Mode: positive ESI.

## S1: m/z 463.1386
64.9575/4%;
73.0467/5%;
105.0207/4%;
107.0491/9% C7H7O+;
123.0445/18% C7H7O2+;
125.0809/4%;
131.0490/7% C9H7O+;
132.0571/9%;
161.0600/6% C10H9O2+;
163.0397/5%;
167.0703/17% C9H11O3+;
186.2222/5%;
191.0703/35% C11H11O3+;
192.0779/100% C11H12O3+•;
193.0842/6%;
198.1228/4%;
225.0552/25% C14H9O3+;
249.1128/10%;
253.0489/9% C15H9O4+;
255.0648/6% C15H11O4+;
267.0648/17% C16H11O4+ loss of C10H12O4;
281.0800/6% C17H13O4+ loss of C9H10O4;
313.1116/5%;
349.1647/5%;
413.8044/5%
Annotation?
The ion is C26H23O8+. Estimated probability 0.93. tR 570 s.

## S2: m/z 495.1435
107.0490/100% C7H7O+;
123.0439/12% C7H7O2+;
239.0699/22% C15H11O3+;
253.0832/4%;
361.1058/11% C22H17O5+ loss of C8H6O2
Best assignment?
The ion is C30H23O7+. Another ion of the same compound would help confirm this. Estimated probability 0.95. tR 571 s.

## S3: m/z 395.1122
107.0491/74% C7H7O+;
119.0490/9% C8H7O+;
121.0282/9% C7H5O2+;
123.0439/84% C7H7O2+;
135.0436/7% C8H7O2+;
137.0232/6% C7H5O3+;
147.0439/24% C9H7O2+;
163.0386/9% C9H7O3+;
167.0700/6% C9H11O3+;
175.0754/14% C11H11O2+;
213.0544/6% C13H9O3+ loss of C9H10O4;
215.0698/8% C13H11O3+ loss of C9H8O4;
225.0541/6% C14H9O3+ loss of C8H10O4;
231.0659/8%;
239.0705/6% C15H11O3+ loss of C7H8O4;
241.0490/100% C14H9O4+ loss of C8H10O3;
243.0648/85% C14H11O4+ loss of C8H8O3;
245.0801/8% C14H13O4+ loss of C8H6O3;
255.0649/58% C15H11O4+ loss of C7H8O3;
257.0807/21% C15H13O4+ loss of C7H6O3;
259.0592/44% C14H11O5+ loss of C8H8O2;
267.0646/14% C16H11O4+ loss of C6H8O3;
271.0607/14% C15H11O5+ loss of C7H8O2;
273.0756/14% C15H13O5+ loss of C7H6O2;
283.0597/23% C16H11O5+ loss of C6H8O2;
349.1063/6% C21H17O5+ loss of CH2O2;
377.1019/37% C22H17O6+ loss of H2O;
395.1131/55% C22H19O7+ (precursor)
Annotation?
The ion is C22H19O7+. Estimated probability 0.99. tR 572 s.

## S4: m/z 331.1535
91.0541/22% C7H7+;
119.0489/11% C8H7O+;
137.0596/47% C8H9O2+ loss of C11H14O3;
149.0232/7% C8H5O3+ loss of C11H18O2;
149.0595/28% C9H9O2+ loss of C10H14O3;
151.0752/100% C9H11O2+ loss of C10H12O3;
157.0647/10% C11H9O+ loss of C8H14O4;
161.0592/9% C10H9O2+ loss of C9H14O3;
163.0750/26% C10H11O2+ loss of C9H12O3;
189.0907/27% C12H13O2+ loss of C7H10O3;
195.0802/14% C14H11O+ loss of C5H12O4;
221.0596/7%;
221.0956/7% C16H13O+ loss of C3H10O4;
223.0757/11%;
225.0905/11% C15H13O2+ loss of C4H10O3;
227.1063/47% C15H15O2+ loss of C4H8O3;
253.0849/16% C16H13O3+ loss of C3H10O2;
253.1223/21% C17H17O2+ loss of C2H6O3;
255.1012/35% C16H15O3+ loss of C3H8O2;
285.1098/16%;
287.1271/8% C17H19O4+ loss of C2H4O
Which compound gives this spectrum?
Likely formula C19H22O5 ([M+H]+, ion C19H23O5+). Estimated probability 0.93. tR 572 s.

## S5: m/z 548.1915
95.0489/5% C6H7O+;
107.0489/100% C7H7O+;
119.0489/12% C8H7O+;
123.0437/54% C7H7O2+;
135.0439/4% C8H7O2+;
147.0438/10% C9H7O2+;
163.0384/4% C9H7O3+;
215.0697/17% C13H11O3+;
227.0700/5% C14H11O3+;
229.0857/5% C14H13O3+;
239.0696/18% C15H11O3+;
241.0489/16% C14H9O4+;
241.0848/6% C15H13O3+;
243.0646/10% C14H11O4+;
255.0646/28% C15H11O4+;
259.0594/26% C14H11O5+;
267.0645/17% C16H11O4+;
269.0807/4% C16H13O4+;
271.0590/9% C15H11O5+;
283.0594/11% C16H11O5+;
295.0586/5% C17H11O5+;
349.1056/17% C21H17O5+ loss of C9H13NO4;
359.0902/8% C22H15O5+ loss of C8H15NO4;
361.1056/13% C22H17O5+ loss of C8H13NO4;
373.1052/4% C23H17O5+ loss of C7H13NO4;
377.1002/26% C22H17O6+ loss of C8H13NO3;
395.1113/4% C22H19O7+ loss of C8H11NO2;
413.1008/8% C25H17O6+ loss of C5H13NO3
Identity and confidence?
Likely formula C30H26O9 ([M+NH4]+, ion C30H30NO9+). Estimated probability 0.95. tR 572 s.

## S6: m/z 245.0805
107.0491/12% C7H7O+ loss of C7H6O3;
123.0438/42% C7H7O2+ loss of C7H6O2;
132.0456/6%;
135.0437/48% C8H7O2+ loss of C6H6O2;
138.1453/7%;
143.0039/4%;
151.0392/13% C8H7O3+ loss of C6H6O;
167.8683/4%;
178.9418/4%;
186.1151/6%;
191.1342/6%;
191.1509/4%;
199.0750/100% C13H11O2+ loss of CH2O2;
200.0788/5%;
201.8269/19%;
201.8434/8%;
202.9037/5%;
226.0854/5%;
227.0703/23% C14H11O3+ loss of H2O;
245.0809/25% C14H13O4+ (precursor)
Annotation?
The ion is C14H13O4+. Possibly formed in the source. Estimated probability 1.00. tR 572 s.

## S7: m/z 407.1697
105.0695/7% C8H9+;
107.0492/18% C7H7O+;
123.0441/8% C7H7O2+;
133.0644/16% C9H9O+;
137.0597/18% C8H9O2+;
151.0755/37% C9H11O2+;
153.0544/11% C8H9O3+;
161.0595/43% C10H9O2+;
163.0754/18% C10H11O2+;
165.0916/9% C10H13O2+;
167.0703/74% C9H11O3+;
173.0604/9% C11H9O2+;
179.0695/50% C10H11O3+;
181.0496/58% C9H9O4+;
181.0856/100% C10H13O3+;
187.0759/6% C12H11O2+;
189.0904/60% C12H13O2+;
191.0700/18% C11H11O3+;
192.0779/25% C11H12O3+•;
193.0857/97% C11H13O3+;
207.1016/21% C12H15O3+;
211.0960/68% C11H15O4+ loss of C10H12O4;
219.1015/21% C13H15O3+ loss of C8H12O5;
253.0868/7%;
257.1172/7% C16H17O3+ loss of C5H10O5;
285.1123/27% C17H17O4+ loss of C4H10O4;
315.1213/10% C18H19O5+ loss of C3H8O3;
317.1380/18% C18H21O5+ loss of C3H6O3
What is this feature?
Likely formula C21H26O8 ([M+H]+, ion C21H27O8+). Estimated probability 0.83. tR 573 s.

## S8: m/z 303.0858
69.0699/9% C5H9+;
111.1169/8%;
119.0492/11% C8H7O+ loss of C8H8O5;
121.0282/5% C7H5O2+ loss of C9H10O4;
137.0234/100% C7H5O3+ loss of C9H10O3;
137.0597/24% C8H9O2+ loss of C8H6O4;
138.0262/5%;
147.0440/9% C9H7O2+ loss of C7H8O4;
167.0339/56% C8H7O4+ loss of C8H8O2;
215.0702/21% C13H11O3+ loss of C3H4O3;
229.0854/16% C14H13O3+ loss of C2H2O3;
243.0645/7% C14H11O4+ loss of C2H4O2;
257.0822/6%;
286.2209/6%
What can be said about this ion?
Likely formula C16H14O6 ([M+H]+, ion C16H15O6+). Estimated probability 0.96. tR 575 s.

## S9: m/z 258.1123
91.0539/2% C7H7+ loss of C8H9NO3;
95.0490/8% C6H7O+ loss of C9H9NO2;
107.0490/20% C7H7O+ loss of C8H9NO2;
119.0490/24% C8H7O+ loss of C7H9NO2;
120.0522/3%;
121.0283/8% C7H5O2+ loss of C8H11NO;
123.0438/33% C7H7O2+ loss of C8H9NO;
124.0471/4%;
135.0438/12% C8H7O2+ loss of C7H9NO;
136.0759/2% C8H10NO+ loss of C7H6O2;
147.0436/3% C9H7O2+ loss of C6H9NO;
164.0701/10% C9H10NO2+ loss of C6H6O;
181.0854/12% C10H13O3+ loss of C5H3N;
202.0851/6% C12H12NO2+ loss of C3H4O;
211.0748/2% C14H11O2+ loss of CH5NO;
212.1066/6% C14H14NO+ loss of CH2O2;
213.1145/10% C14H15NO+•;
214.1221/9% C14H16NO+ loss of CO2;
229.0850/4% C14H13O3+ loss of CH3N;
230.1170/36% C14H16NO2+ loss of CO;
241.0491/4%;
258.1120/100% C15H16NO3+ (precursor)
Identity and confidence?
Likely formula C15H15NO3 ([M+H]+, ion C15H16NO3+). Estimated probability 0.83. tR 577 s.

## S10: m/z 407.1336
107.0489/14% C7H7O+;
121.0280/4% C7H5O2+;
133.0649/14% C9H9O+;
137.0595/17% C8H9O2+;
147.0443/5% C9H7O2+;
151.0754/7% C9H11O2+;
153.0548/15% C8H9O3+;
155.0700/7% C8H11O3+;
161.0596/15% C10H9O2+;
165.0544/20% C9H9O3+;
166.0622/4%;
167.0700/23% C9H11O3+;
177.0550/6% C10H9O3+;
179.0702/20% C10H11O3+;
180.0777/32% C10H12O3+•;
181.0493/77% C9H9O4+;
181.0851/14% C10H13O3+;
192.0774/6%;
193.0497/4% C10H9O4+;
193.0857/23% C11H13O3+;
205.0856/5% C12H13O3+;
207.0650/17% C11H11O4+;
207.1016/4% C12H15O3+;
208.0726/100% C11H12O4+•;
209.0763/6%;
211.0967/13% C11H15O4+ loss of C9H8O5;
226.0836/20% C11H14O5+•
Which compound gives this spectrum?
Likely formula C20H22O9 ([M+H]+, ion C20H23O9+). Estimated probability 0.94. tR 578 s.
Chance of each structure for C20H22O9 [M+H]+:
COc1cc(C(=O)C(CO)Oc2c(OC)cc(C=O)cc2OC)cc(OC)c1O (in silico) 0.08
COC(=O)C(c1ccc(O)c(OC)c1)C(CO)Oc1ccc(C(=O)O)cc1OC 0.06
something else 0.86

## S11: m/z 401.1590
131.0855/18% C10H11+;
144.0568/6%;
157.1477/15%;
158.9936/5%;
159.0800/42% C11H11O+;
161.0474/12%;
162.9569/7%;
164.9904/18%;
165.0024/5% C4H5O7+;
167.0697/55% C9H11O3+;
169.1886/17%;
177.0544/6% C10H9O3+;
181.0491/50% C9H9O4+;
181.0854/6% C10H13O3+;
182.2068/10%;
185.8721/6%;
187.0749/62% C12H11O2+;
192.1413/7%;
195.9360/6%;
204.1648/6%;
207.0364/7%;
212.9429/22%;
215.9826/32%;
219.1009/100% C13H15O3+ loss of C9H10O4;
220.1049/6%;
221.0806/12% C12H13O4+ loss of C10H12O3;
393.4624/6%;
401.1555/25% C22H25O7+ (precursor)
Which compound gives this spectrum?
The ion is C22H25O7+. Estimated probability 0.97. tR 578 s.

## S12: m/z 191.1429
57.0701/16% C4H9+ loss of C9H10O;
59.0493/100% C3H7O+ loss of C10H12;
73.0646/9% C4H9O+ loss of C9H10;
101.0595/12%;
107.0855/9% C8H11+ loss of C5H8O;
121.1009/6% C9H13+ loss of C4H6O;
133.1009/80% C10H13+ loss of C3H6O;
134.1043/6%;
137.0962/16% C9H13O+ loss of C4H6;
149.0233/26%;
149.1324/10% C11H17+ loss of C2H2O;
150.0269/7%;
173.0967/5%;
173.1323/9% C13H17+ loss of H2O;
191.1432/10% C13H19O+ (precursor)
What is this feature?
The ion is C13H19O+. Estimated probability 0.99. tR 578 s.

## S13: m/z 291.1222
121.0284/12% C7H5O2+ loss of C9H14O3;
131.0860/5% C10H11+ loss of C6H8O5;
159.0805/11% C11H11O+ loss of C5H8O4;
170.0723/6%;
171.0799/6% C12H11O+ loss of C4H8O4;
187.0752/14% C12H11O2+ loss of C4H8O3;
189.0911/6% C12H13O2+ loss of C4H6O3;
198.0680/5%;
199.0738/9%;
216.0780/24% C13H12O3+•;
231.1013/90% C14H15O3+ loss of C2H4O2;
232.1049/4%;
249.1116/100% C14H17O4+ loss of C2H2O;
250.1158/6%;
291.1217/65% C16H19O5+ (precursor)
Annotation?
The ion is C16H19O5+. Estimated probability 0.99. tR 579 s.

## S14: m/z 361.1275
107.0489/52% C7H7O+;
119.0491/38% C8H7O+;
121.0646/19% C8H9O+;
137.0597/22% C8H9O2+;
147.0441/52% C9H7O2+;
153.0543/32% C8H9O3+;
161.0597/22% C10H9O2+;
163.0751/20% C10H11O2+ loss of C9H10O5;
167.0702/100% C9H11O3+ loss of C10H10O4;
175.0388/54% C10H7O3+ loss of C9H14O4;
179.0701/82% C10H11O3+ loss of C9H10O4;
181.0860/39% C10H13O3+ loss of C9H8O4;
189.0905/22% C12H13O2+ loss of C7H8O5;
207.0651/56% C11H11O4+ loss of C8H10O3;
241.0855/27% C15H13O3+ loss of C4H8O4;
251.0702/21% C16H11O3+ loss of C3H10O4;
254.0568/20% C15H10O4+•;
255.0647/19% C15H11O4+ loss of C4H10O3;
269.0797/47% C16H13O4+ loss of C3H8O3;
283.0966/27% C17H15O4+ loss of C2H6O3;
289.0862/24% C19H13O3+ loss of H8O4;
297.0775/29%;
301.1079/40%;
314.0781/40% C17H14O6+•;
328.0930/38% C18H16O6+•;
329.1009/47% C18H17O6+ loss of CH4O;
330.1086/33% C18H18O6+•;
343.1167/59% C19H19O6+ loss of H2O
Identity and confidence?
The ion is C19H21O7+. Estimated probability 1.00. tR 579 s.

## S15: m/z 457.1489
123.0439/100% C7H7O2+;
135.0438/26% C8H7O2+;
139.0388/12% C7H7O3+;
153.0545/5% C8H9O3+;
163.0390/24% C9H7O3+;
167.0704/9% C9H11O3+;
183.0651/22% C9H11O4+;
185.0809/10% C9H13O4+;
231.0652/16% C13H11O4+;
245.0800/4% C14H13O4+;
255.0641/11% C15H11O4+;
258.0513/9%;
273.0764/23% C15H13O5+ loss of C9H12O4;
286.0835/10%;
305.1020/21% C16H17O6+ loss of C8H8O3;
317.1029/4%
Best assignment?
Likely formula C24H24O9 ([M+H]+, ion C24H25O9+). Estimated probability 0.90. tR 580 s.

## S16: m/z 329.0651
75.0260/17%;
91.0541/5% C7H7+;
98.9841/14%;
137.0233/9% C7H5O3+ loss of C10H8O4;
283.0596/11% C16H11O5+ loss of CH2O2;
296.0307/21%;
301.0696/12% C16H13O6+ loss of CO;
311.0544/100% C17H11O6+ loss of H2O;
312.0585/11%;
329.0634/9% C17H13O7+ (precursor)
Annotation?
Likely formula C17H12O7 ([M+H]+, ion C17H13O7+). Estimated probability 0.85. tR 580 s.

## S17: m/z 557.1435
107.0490/14% C7H7O+;
137.0230/4% C7H5O3+;
213.0546/24% C13H9O3+;
215.0704/23% C13H11O3+;
241.0490/14% C14H9O4+;
285.0767/5%;
301.0700/54% C16H13O6+;
313.0699/17% C17H13O6+;
343.0800/43% C18H15O7+;
405.0987/4%;
406.0678/15% C22H14O8+•;
421.0918/100% C23H17O8+ loss of C8H8O2;
422.0949/7%;
433.0904/22% C24H17O8+ loss of C7H8O2
Best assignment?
Likely formula C31H24O10 ([M+H]+, ion C31H25O10+). Estimated probability 0.94. tR 581 s.

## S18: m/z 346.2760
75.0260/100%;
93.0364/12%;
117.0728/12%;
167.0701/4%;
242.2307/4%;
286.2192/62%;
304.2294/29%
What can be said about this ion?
No annotation. tR 583 s.

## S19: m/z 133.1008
62.9870/1%;
79.9965/3%;
84.0808/2%;
84.9939/1%;
86.0597/2%;
87.0439/3%;
89.0016/10%;
91.0539/10% C7H7+ loss of C3H6;
105.0698/23% C8H9+ loss of C2H4;
117.9591/13%;
120.8525/2%;
131.0856/2%;
133.1009/100% C10H13+ (precursor)
What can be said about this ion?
The ion is C10H13+. Possibly formed in the source. Estimated probability 0.94. tR 583 s.

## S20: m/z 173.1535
57.0699/5% C4H9+ loss of C6H12O2;
59.0492/19% C3H7O+ loss of C7H14O;
67.0543/51% C5H7+ loss of C5H14O2;
71.0491/5% C4H7O+ loss of C6H14O;
81.0698/22% C6H9+ loss of C4H12O2;
82.0649/14%;
83.0490/5% C5H7O+ loss of C5H14O;
93.0695/4% C7H9+ loss of C3H12O2;
95.0854/39% C7H11+ loss of C3H10O2;
104.0085/6%;
109.1011/100% C8H13+ loss of C2H8O2;
110.1044/5%;
115.0542/6%;
117.0695/6%;
128.0707/5%;
131.0852/6%;
132.0035/40%;
132.0809/14%;
133.0651/4%;
137.0595/5%;
137.1326/5% C10H17+ loss of 2 H2O;
145.0648/21%;
155.0701/6%;
155.1063/6%;
155.1428/7% C10H19O+ loss of H2O
Which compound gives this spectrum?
Likely formula C10H20O2 ([M+H]+, ion C10H21O2+). Estimated probability 0.97. tR 588 s.
Chance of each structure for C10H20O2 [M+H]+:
Terpin, CC1(O)CCC(C(C)(C)O)CC1 0.07
P-Menthane-3,8-diol, CC1CCC(C(C)(C)O)C(O)C1 0.03
something else 0.90

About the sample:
Listed for the study as a whole: Aspergillaceae sp., Meruliaceae sp.
Acquired on: Q Exactive Plus
Material: unwetted wood shavings
Extract: 50/50 methanol/water
Title: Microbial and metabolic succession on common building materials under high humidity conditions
Tags: metabolomics, built environment, wood
